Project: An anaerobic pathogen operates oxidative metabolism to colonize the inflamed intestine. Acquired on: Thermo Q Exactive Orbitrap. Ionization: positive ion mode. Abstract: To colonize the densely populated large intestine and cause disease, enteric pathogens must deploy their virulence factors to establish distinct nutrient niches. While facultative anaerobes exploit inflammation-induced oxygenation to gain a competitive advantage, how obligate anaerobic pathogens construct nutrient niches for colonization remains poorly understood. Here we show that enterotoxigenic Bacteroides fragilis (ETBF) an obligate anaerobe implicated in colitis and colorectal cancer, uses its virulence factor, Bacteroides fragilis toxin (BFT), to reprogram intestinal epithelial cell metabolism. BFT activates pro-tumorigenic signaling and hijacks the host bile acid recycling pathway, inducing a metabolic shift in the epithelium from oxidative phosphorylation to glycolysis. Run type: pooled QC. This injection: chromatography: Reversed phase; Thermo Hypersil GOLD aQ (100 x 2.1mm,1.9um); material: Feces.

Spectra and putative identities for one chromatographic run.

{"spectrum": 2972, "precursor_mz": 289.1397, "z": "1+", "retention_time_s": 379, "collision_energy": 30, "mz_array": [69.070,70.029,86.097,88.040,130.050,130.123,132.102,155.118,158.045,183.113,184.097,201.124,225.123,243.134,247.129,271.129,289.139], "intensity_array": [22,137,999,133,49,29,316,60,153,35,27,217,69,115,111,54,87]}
Likely formula C12H20N2O6 ([M+H]+, ion C12H21N2O6+). Class: Carboxylic acids and derivatives.

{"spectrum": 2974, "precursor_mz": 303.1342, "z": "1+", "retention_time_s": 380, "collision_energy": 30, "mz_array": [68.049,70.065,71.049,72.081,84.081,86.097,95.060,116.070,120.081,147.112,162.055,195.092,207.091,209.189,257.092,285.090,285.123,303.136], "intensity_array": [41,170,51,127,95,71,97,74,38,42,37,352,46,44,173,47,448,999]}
Fragment formulas: 285.123 C16H17N2O3+, 257.092 C14H13N2O3+, 195.092 C13H11N2+, 95.060 C5H7N2+, 72.081 C4H10N+, 70.065 C4H8N+. Likely formula C16H18N2O4 ([M+H]+, ion C16H19N2O4+).
Chance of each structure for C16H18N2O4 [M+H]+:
  Aspergillspin B, OCC(O)C(O)CC(O)c1nccc2c1[nH]c1ccccc12 53%
  none of these 47%

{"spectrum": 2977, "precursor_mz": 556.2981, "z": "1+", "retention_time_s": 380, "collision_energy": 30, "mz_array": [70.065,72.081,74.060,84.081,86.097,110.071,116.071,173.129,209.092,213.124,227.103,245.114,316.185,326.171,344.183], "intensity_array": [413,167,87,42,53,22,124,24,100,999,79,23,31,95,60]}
Assigned ions: 213.124 C10H17N2O3+, 70.065 C4H8N+. Likely formula C25H41N5O9 ([M+H]+, ion C25H42N5O9+). Class: Polypeptides.
Chance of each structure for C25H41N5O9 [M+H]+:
  CC(=O)NC(C(=O)NC(C(=O)NC(C(=O)N1CCCC1C(=O)N1CCCC1C(=O)O)C(C)C)C(C)O)C(C)O (in silico) 20%
  none of these 80%

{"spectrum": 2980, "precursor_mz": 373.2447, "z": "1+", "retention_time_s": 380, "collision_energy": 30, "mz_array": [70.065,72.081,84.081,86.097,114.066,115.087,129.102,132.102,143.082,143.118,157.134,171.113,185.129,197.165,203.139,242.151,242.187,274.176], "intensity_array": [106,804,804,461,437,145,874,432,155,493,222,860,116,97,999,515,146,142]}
Likely formula C17H32N4O5 ([M+H]+, ion C17H33N4O5+). Class: Polypeptides.

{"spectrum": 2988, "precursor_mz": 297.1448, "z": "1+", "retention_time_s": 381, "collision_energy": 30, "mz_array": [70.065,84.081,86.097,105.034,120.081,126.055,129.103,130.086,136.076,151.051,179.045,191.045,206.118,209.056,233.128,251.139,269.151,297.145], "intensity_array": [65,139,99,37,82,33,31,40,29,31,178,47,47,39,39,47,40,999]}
Best ion formula, uncertain: C14H21N2O5+.

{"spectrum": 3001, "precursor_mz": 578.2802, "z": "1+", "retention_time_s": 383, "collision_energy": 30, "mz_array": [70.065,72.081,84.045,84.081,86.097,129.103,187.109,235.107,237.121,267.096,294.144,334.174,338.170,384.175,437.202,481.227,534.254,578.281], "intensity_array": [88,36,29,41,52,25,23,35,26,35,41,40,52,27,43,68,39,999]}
Main product ions: 481.227 C20H34N4NaO8+, 437.202 C18H30N4NaO7+, 86.097 C5H12N+, 70.065 C4H8N+. Likely formula C25H41N5O9 ([M+Na]+, ion C25H41N5NaO9+).

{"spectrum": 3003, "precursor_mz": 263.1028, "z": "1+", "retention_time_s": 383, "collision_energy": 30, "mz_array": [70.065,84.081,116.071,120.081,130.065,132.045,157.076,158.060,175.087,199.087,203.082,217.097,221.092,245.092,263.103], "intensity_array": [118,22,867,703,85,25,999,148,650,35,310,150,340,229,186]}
Likely formula C13H14N2O4 ([M+H]+, ion C13H15N2O4+).
Chance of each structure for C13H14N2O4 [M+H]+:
  CC(=O)N1C(C(=O)O)CC2(O)c3ccccc3NC12 16%
  none of these 84%

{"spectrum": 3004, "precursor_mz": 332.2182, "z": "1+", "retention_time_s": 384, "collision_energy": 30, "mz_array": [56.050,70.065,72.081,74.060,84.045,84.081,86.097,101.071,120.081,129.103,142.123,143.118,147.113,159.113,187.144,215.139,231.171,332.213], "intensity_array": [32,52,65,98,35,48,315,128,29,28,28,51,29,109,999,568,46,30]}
Main product ions: 215.139 C10H19N2O3+, 187.144 C9H19N2O2+. Likely formula C15H29N3O5 ([M+H]+, ion C15H30N3O5+). Class: Carboxylic acids and derivatives.
Chance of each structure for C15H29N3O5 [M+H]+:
  Thr-Leu-Val, CC(C)CC(NC(=O)C(N)C(C)O)C(=O)NC(C(=O)O)C(C)C 16%
  Thr-Ile-Val, CCC(C)C(NC(=O)C(N)C(C)O)C(=O)NC(C(=O)O)C(C)C 11%
  none of these 73%

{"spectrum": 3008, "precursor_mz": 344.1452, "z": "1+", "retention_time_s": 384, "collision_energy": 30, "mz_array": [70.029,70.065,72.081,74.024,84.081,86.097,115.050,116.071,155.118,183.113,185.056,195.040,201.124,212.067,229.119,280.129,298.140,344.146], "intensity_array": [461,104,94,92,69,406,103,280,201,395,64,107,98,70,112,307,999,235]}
Ion C14H22N3O7+; neutral C14H21N3O7, RDBE 6; structure open.

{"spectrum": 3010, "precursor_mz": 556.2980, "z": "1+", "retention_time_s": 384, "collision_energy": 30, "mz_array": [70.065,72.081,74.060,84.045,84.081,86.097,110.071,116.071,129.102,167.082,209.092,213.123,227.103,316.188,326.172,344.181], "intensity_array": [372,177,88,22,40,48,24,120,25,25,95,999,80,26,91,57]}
Likely formula C25H41N5O9 ([M+H]+, ion C25H42N5O9+). Class: Polypeptides.
Chance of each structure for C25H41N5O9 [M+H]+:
  CC(=O)NC(C(=O)NC(C(=O)NC(C(=O)N1CCCC1C(=O)N1CCCC1C(=O)O)C(C)C)C(C)O)C(C)O (in silico) 20%
  none of these 80%

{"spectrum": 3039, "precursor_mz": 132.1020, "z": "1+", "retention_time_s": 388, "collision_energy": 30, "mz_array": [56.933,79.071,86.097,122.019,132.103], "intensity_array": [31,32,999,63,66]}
Ion formula C6H14NO2+; adduct and structure open. Class: Carboxylic acids and derivatives. Possibly formed in the source.

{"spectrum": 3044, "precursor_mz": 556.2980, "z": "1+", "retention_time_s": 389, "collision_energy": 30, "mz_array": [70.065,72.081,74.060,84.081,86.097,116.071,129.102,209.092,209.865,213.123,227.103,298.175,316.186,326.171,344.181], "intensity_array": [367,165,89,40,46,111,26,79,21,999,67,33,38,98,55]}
Likely formula C25H41N5O9 ([M+H]+, ion C25H42N5O9+). Class: Polypeptides.
Chance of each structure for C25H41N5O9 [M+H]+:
  CC(=O)NC(C(=O)NC(C(=O)NC(C(=O)N1CCCC1C(=O)N1CCCC1C(=O)O)C(C)C)C(C)O)C(C)O (in silico) 20%
  none of these 80%

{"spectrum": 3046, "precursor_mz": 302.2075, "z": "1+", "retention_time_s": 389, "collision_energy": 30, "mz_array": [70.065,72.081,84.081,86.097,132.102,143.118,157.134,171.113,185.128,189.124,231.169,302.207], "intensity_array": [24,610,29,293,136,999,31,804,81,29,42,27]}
Main product ions: 171.113 C8H15N2O2+, 143.118 C7H15N2O+, 72.081 C4H10N+. Likely formula C14H27N3O4 ([M+H]+, ion C14H28N3O4+).
Chance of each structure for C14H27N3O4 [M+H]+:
  Ala-Val-Ile, CCC(C)C(NC(=O)C(NC(=O)C(C)N)C(C)C)C(=O)O 18%
  Ala-Val-Leu, CC(C)CC(NC(=O)C(NC(=O)C(C)N)C(C)C)C(=O)O 12%
  none of these 70%

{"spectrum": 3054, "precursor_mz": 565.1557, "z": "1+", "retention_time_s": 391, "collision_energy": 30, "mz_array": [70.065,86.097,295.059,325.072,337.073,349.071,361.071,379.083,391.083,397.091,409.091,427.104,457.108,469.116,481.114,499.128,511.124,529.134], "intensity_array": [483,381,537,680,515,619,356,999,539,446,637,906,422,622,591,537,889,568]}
Ion C26H20F3N8O4+; neutral C26H19F3N8O4, RDBE 20; structure open.

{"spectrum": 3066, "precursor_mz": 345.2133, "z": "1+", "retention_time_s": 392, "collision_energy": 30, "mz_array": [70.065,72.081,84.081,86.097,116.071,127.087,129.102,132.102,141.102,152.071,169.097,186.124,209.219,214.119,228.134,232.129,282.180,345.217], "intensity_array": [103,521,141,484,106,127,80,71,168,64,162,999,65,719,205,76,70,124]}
Likely formula C15H28N4O5 ([M+H]+, ion C15H29N4O5+).
Chance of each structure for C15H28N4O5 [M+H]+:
  Val-Asn-Ile, CCC(C)C(NC(=O)C(CC(N)=O)NC(=O)C(N)C(C)C)C(=O)O 17%
  Val-Asn-Leu, CC(C)CC(NC(=O)C(CC(N)=O)NC(=O)C(N)C(C)C)C(=O)O 14%
  none of these 69%

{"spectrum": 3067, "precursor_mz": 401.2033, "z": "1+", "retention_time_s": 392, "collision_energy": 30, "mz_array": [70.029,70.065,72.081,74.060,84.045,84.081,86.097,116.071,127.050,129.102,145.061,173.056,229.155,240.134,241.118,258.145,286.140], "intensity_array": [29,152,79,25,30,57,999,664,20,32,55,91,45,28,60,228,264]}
Likely formula C17H28N4O7 ([M+H]+, ion C17H29N4O7+).

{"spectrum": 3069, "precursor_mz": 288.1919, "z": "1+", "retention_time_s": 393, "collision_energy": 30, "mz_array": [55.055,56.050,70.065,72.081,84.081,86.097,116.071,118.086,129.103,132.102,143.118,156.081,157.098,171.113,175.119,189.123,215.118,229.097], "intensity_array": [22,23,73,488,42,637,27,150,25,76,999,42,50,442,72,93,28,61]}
Likely formula C13H25N3O4 ([M+H]+, ion C13H26N3O4+).
Chance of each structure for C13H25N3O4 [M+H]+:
  Gly-Ile-Val, CCC(C)C(NC(=O)CN)C(=O)NC(C(=O)O)C(C)C 23%
  Gly-Leu-Val, CC(C)CC(NC(=O)CN)C(=O)NC(C(=O)O)C(C)C 7%
  none of these 70%

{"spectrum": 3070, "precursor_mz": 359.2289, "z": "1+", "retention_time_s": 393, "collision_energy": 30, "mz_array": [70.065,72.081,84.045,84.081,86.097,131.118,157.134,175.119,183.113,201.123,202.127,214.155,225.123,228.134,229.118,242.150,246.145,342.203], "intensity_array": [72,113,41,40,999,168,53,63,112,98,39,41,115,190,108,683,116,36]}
Fragment formulas: 242.150 C11H20N3O3+, 228.134 C10H18N3O3+, 131.118 C6H15N2O+, 86.097 C5H12N+. Likely formula C16H30N4O5 ([M+H]+, ion C16H31N4O5+). Class: Carboxylic acids and derivatives.
Chance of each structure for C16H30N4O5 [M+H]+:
  Ile-Gln-Val, CCC(C)C(N)C(=O)NC(CCC(N)=O)C(=O)NC(C(=O)O)C(C)C 19%
  Leu-Gln-Val, CC(C)CC(N)C(=O)NC(CCC(N)=O)C(=O)NC(C(=O)O)C(C)C 11%
  none of these 70%

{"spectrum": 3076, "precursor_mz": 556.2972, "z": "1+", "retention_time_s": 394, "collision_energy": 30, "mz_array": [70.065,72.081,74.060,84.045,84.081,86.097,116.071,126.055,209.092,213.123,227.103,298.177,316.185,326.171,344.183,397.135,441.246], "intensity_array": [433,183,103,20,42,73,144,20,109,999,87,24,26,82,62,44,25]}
Fragment formulas: 213.123 C10H17N2O3+, 72.081 C4H10N+, 70.065 C4H8N+. Likely formula C25H41N5O9 ([M+H]+, ion C25H42N5O9+). Class: Polypeptides.
Chance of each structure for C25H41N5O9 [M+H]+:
  CC(=O)NC(C(=O)NC(C(=O)NC(C(=O)N1CCCC1C(=O)N1CCCC1C(=O)O)C(C)C)C(C)O)C(C)O (in silico) 20%
  none of these 80%

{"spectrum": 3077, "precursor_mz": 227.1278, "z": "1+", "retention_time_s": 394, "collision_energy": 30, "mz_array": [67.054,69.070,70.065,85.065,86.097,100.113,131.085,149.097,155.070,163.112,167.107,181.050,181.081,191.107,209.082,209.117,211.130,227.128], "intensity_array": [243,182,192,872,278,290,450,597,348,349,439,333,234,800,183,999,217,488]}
Formula only (level 4): C12H18O4, [M+H]+.

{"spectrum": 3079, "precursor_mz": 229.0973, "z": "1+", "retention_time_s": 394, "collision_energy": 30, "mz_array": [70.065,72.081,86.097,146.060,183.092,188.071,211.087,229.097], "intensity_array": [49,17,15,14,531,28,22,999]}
Best ion formula, uncertain: C13H13N2O2+.
Chance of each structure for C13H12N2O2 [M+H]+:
  CC1=NC(C(=O)O)Cc2c1[nH]c1ccccc21 32%
  none of these 68%

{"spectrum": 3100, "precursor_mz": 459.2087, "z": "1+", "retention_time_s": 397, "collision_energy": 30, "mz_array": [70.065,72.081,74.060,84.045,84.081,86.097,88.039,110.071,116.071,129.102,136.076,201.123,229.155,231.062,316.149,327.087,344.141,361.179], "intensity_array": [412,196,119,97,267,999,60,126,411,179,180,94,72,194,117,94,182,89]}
Likely formula C19H30N4O9 ([M+H]+, ion C19H31N4O9+). Class: Polypeptides.
Chance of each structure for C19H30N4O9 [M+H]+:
  CC(C)CC(NC(=O)C(CC(=O)O)NC(=O)C(N)CC(=O)O)C(=O)N1CCCC1C(=O)O (in silico) 5%
  CCC(C)C(NC(=O)C(CC(=O)O)NC(=O)C(N)CC(=O)O)C(=O)N1CCCC1C(=O)O (in silico) 5%
  none of these 90%

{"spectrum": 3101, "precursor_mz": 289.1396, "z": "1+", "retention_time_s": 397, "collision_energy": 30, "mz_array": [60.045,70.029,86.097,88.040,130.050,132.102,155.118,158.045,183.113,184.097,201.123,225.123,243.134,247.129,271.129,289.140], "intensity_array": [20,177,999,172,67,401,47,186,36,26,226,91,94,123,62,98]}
Fragment formulas: 201.123 C9H17N2O3+, 132.102 C6H14NO2+, 86.097 C5H12N+. Likely formula C12H20N2O6 ([M+H]+, ion C12H21N2O6+). Class: Carboxylic acids and derivatives.

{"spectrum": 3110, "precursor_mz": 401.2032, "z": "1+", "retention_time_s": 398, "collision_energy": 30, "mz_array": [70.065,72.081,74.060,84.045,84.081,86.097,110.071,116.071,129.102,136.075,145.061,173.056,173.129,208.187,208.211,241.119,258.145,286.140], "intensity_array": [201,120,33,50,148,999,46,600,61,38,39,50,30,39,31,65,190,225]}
Likely formula C17H28N4O7 ([M+H]+, ion C17H29N4O7+).

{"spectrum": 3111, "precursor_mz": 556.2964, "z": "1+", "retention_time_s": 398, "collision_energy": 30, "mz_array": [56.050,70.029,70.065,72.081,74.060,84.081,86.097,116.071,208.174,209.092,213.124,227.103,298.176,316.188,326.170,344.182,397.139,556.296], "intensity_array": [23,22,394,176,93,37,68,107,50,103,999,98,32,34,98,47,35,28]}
Likely formula C25H41N5O9 ([M+H]+, ion C25H42N5O9+). Class: Polypeptides.
Chance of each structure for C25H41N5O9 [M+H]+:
  CC(=O)NC(C(=O)NC(C(=O)NC(C(=O)N1CCCC1C(=O)N1CCCC1C(=O)O)C(C)C)C(C)O)C(C)O (in silico) 20%
  none of these 80%

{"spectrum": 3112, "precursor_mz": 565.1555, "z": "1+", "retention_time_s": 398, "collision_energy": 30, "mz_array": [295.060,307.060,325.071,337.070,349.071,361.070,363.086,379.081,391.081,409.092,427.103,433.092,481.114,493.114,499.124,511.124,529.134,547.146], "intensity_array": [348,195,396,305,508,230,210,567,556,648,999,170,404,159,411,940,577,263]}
Neutral losses: H4O2 (two waters) to 529.134. Putatively Isoschaftoside (C26H28O14, [M+H]+): C1(O)COC(c2c(O)c(C3OC(CO)C(O)C(O)C3O)c3oc(-c4ccc(O)cc4)cc(=O)c3c2O)C(O)C1O The spectrum does not separate it from Schaftoside (O=c1cc(-c2ccc(O)cc2)oc2c(C3OCC(O)C(O)C3O)c(O)c(C3OC(CO)C(O)C(O)C3O)c(O)c12). Belongs to Phenylpropanoids and polyketides / Flavonoids.

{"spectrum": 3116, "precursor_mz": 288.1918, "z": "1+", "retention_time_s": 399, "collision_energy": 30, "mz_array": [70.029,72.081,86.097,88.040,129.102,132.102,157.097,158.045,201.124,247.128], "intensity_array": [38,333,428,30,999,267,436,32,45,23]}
Likely formula C13H25N3O4 ([M+H]+, ion C13H26N3O4+). Class: Carboxylic acids and derivatives.
Chance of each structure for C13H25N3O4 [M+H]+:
  Gly-Val-Leu, CC(C)CC(NC(=O)C(NC(=O)CN)C(C)C)C(=O)O 32%
  Gly-Val-Ile, CCC(C)C(NC(=O)C(NC(=O)CN)C(C)C)C(=O)O 7%
  none of these 61%

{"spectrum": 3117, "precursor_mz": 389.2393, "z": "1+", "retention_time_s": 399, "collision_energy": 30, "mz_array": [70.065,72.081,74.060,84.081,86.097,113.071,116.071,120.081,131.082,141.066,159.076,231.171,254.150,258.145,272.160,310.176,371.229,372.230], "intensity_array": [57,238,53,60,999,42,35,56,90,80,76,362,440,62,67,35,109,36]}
Fragment formulas: 254.150 C12H20N3O3+, 231.171 C11H23N2O3+, 86.097 C5H12N+. Likely formula C17H32N4O6 ([M+H]+, ion C17H33N4O6+). Class: Polypeptides.
Chance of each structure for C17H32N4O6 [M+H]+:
  CC(C)CC(NC(=O)C(NC(=O)CN)C(C)O)C(=O)NC(C(=O)O)C(C)C (in silico) 16%
  none of these 84%

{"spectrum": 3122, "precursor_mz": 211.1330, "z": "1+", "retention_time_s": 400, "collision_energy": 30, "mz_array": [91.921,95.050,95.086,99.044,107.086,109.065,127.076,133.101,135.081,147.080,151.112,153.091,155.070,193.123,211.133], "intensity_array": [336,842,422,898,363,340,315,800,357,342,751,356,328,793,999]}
Likely formula C12H18O3 ([M+H]+, ion C12H19O3+).
Chance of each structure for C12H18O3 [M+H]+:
  Jasmonic acid, CCC=CCC1C(=O)CCC1CC(=O)O 41%
  CC(=O)C=CC12OC1CC(O)CC2(C)C 4%
  none of these 55%
